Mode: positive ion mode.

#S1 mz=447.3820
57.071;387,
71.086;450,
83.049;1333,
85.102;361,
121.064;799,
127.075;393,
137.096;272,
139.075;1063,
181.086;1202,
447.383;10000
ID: Ion formula C29H51O3+; adduct and structure open. RT = 20.6 min.
Peak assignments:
57.071: C4H9+
71.086: C5H11+
83.049: C5H7O+
85.102: C6H13+
121.064: C8H9O+
127.075: C7H11O2+
137.096: C9H13O+
139.075: C8H11O2+
181.086: C10H13O3+
447.383: C29H51O3+ precursor

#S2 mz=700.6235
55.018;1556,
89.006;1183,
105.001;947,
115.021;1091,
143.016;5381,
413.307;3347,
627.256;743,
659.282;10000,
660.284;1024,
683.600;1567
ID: Unassigned. RT = 20.6 min

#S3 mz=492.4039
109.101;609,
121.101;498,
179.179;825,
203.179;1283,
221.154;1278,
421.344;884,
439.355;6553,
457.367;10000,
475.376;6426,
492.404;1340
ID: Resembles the [M+NH4]+ spectrum of cholestan-6-oxo-3,5-diol (LMST01010126) (CC(C)CCCC(C)C1CCC2C3CC(=O)C4(O)CC(O)CCC4(C)C3CCC12C, m/z 436.3785); the precursor differs by +C3H4O. Formula C30H50O4, [M+NH4]+. The scaffold is a hypothesis. RT = 20.8 min.
Peak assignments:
109.101: C8H13+
439.355: C30H47O2+ (loss of 2 H2O + NH3)
457.367: C30H49O3+ (loss of H2O + NH3)
475.376: C30H51O4+ (loss of NH3)
492.404: C30H54NO4+ precursor

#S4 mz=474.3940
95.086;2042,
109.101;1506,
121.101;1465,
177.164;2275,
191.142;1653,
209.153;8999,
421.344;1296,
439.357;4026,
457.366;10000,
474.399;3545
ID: Tentative composition C30H52NO3+. RT = 20.9 min.
Peak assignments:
95.086: C7H11+
109.101: C8H13+
121.101: C9H13+
177.164: C13H21+
191.142: C13H19O+
209.153: C13H21O2+
439.357: C30H47O2+ (loss of H2O + NH3)
457.366: C30H49O3+ (loss of NH3)
474.399: C30H52NO3+ precursor

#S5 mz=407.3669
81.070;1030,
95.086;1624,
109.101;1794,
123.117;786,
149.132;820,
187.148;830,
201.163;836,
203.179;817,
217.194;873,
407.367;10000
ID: Ion formula C30H47+; adduct and structure open. RT = 21.0 min.
Peak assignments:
81.070: C6H9+
95.086: C7H11+
109.101: C8H13+
123.117: C9H15+
149.132: C11H17+
187.148: C14H19+
201.163: C15H21+
203.179: C15H23+
217.194: C16H25+ (loss of C14H22)
407.367: C30H47+ precursor

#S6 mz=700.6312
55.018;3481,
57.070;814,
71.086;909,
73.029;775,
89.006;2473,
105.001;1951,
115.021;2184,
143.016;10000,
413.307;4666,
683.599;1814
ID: Unknown. RT = 21.0 min

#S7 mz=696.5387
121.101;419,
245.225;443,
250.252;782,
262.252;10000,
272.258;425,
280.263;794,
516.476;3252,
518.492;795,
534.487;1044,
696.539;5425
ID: Ion C40H74NO8+, likely [M+H]+ of C40H73NO8; structure open. RT = 21.2 min.
Peak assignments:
121.101: C9H13+
245.225: C18H29+
250.252: C17H32N+
262.252: C18H32N+
272.258: C16H34NO2+
280.263: C18H34NO+
516.476: C34H62NO2+ (loss of C6H12O6)
518.492: C34H64NO2+ (loss of C6H10O6)
534.487: C34H64NO3+ (loss of C6H10O5)
696.539: C40H74NO8+ precursor

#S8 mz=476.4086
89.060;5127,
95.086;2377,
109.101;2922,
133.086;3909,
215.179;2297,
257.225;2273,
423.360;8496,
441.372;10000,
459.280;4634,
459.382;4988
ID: Ion C30H54NO3+, likely [M+NH4]+ of C30H50O3; structure open. RT = 21.2 min.
Peak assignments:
95.086: C7H11+
109.101: C8H13+
215.179: C16H23+
257.225: C19H29+
423.360: C30H47O+ (loss of 2 H2O + NH3)
441.372: C30H49O2+ (loss of H2O + NH3)
459.382: C30H51O3+ (loss of NH3)

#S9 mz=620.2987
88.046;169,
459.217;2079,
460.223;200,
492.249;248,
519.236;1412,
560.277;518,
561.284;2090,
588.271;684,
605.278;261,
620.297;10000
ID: No confident match or formula. RT = 21.2 min

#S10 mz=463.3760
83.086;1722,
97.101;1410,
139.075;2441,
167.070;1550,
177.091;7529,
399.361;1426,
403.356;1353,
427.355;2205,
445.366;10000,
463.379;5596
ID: Ion formula C29H51O4+; adduct and structure open. RT = 21.3 min.
Peak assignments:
83.086: C6H11+
97.101: C7H13+
139.075: C8H11O2+
167.070: C9H11O3+
177.091: C11H13O2+
399.361: C28H47O+ (loss of CH2O2 + H2O)
403.356: C27H47O2+ (loss of C2H4O2)
445.366: C29H49O3+ (loss of H2O)
463.379: C29H51O4+ precursor

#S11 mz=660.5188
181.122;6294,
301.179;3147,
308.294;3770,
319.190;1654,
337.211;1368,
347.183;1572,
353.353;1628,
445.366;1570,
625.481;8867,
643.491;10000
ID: Ion formula C40H70NO6+; adduct and structure open. RT = 21.3 min.
Peak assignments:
181.122: C11H17O2+
301.179: C19H25O3+
308.294: C20H38NO+
319.190: C19H27O4+
445.366: C29H49O3+
625.481: C40H65O5+ (loss of H2O + NH3)
643.491: C40H67O6+ (loss of NH3)

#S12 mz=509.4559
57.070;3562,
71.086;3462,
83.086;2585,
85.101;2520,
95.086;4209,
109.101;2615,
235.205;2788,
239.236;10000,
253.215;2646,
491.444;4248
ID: Ion formula C32H61O4+; adduct and structure open. RT = 21.4 min.
Peak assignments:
57.070: C4H9+
71.086: C5H11+
83.086: C6H11+
85.101: C6H13+
95.086: C7H11+
109.101: C8H13+
235.205: C16H27O+
239.236: C16H31O+
253.215: C16H29O2+
491.444: C32H59O3+ (loss of H2O)

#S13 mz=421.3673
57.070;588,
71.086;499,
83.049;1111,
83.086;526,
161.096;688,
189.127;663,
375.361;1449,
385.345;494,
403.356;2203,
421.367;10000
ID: Ion formula C27H49O3+; adduct and structure open. RT = 21.4 min.
Peak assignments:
57.070: C4H9+
71.086: C5H11+
83.049: C5H7O+
83.086: C6H11+
161.096: C11H13O+
189.127: C13H17O+
375.361: C26H47O+ (loss of CH2O2)
385.345: C27H45O+ (loss of 2 H2O)
403.356: C27H47O2+ (loss of H2O)
421.367: C27H49O3+ precursor

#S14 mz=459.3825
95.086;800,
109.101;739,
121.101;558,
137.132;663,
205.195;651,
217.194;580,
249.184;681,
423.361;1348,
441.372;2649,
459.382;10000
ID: Ion formula C30H51O3+; adduct and structure open. RT = 21.6 min.
Peak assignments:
95.086: C7H11+
109.101: C8H13+
121.101: C9H13+
137.132: C10H17+
205.195: C15H25+
217.194: C16H25+
249.184: C16H25O2+
423.361: C30H47O+ (loss of 2 H2O)
441.372: C30H49O2+ (loss of H2O)
459.382: C30H51O3+ precursor

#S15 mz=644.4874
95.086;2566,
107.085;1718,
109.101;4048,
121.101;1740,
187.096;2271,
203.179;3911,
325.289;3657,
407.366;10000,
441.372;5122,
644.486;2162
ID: Ion C39H66NO6+, likely [M+NH4]+ of C39H62O6; structure open. RT = 21.6 min.
Peak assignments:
95.086: C7H11+
107.085: C8H11+
109.101: C8H13+
121.101: C9H13+
187.096: C9H15O4+
203.179: C15H23+
325.289: C24H37+
407.366: C30H47+
441.372: C30H49O2+
644.486: C39H66NO6+ precursor

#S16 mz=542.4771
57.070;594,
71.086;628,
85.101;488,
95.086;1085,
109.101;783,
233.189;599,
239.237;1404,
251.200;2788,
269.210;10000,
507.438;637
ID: Ion C32H64NO5+, likely [M+NH4]+ of C32H60O5; structure open. RT = 21.7 min.
Peak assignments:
57.070: C4H9+
71.086: C5H11+
85.101: C6H13+
95.086: C7H11+
109.101: C8H13+
233.189: C16H25O+
239.237: C16H31O+
251.200: C16H27O2+
269.210: C16H29O3+

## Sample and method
Organism: Solanum cladotrichum
Acquired on: Q Exactive Plus
Preparation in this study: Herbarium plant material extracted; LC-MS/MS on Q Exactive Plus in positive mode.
Material: herbarium plant specimen
Method: positive mode, Q Exactive Plus
Data set: RFA Herbarium Solanum samples 2018
Repository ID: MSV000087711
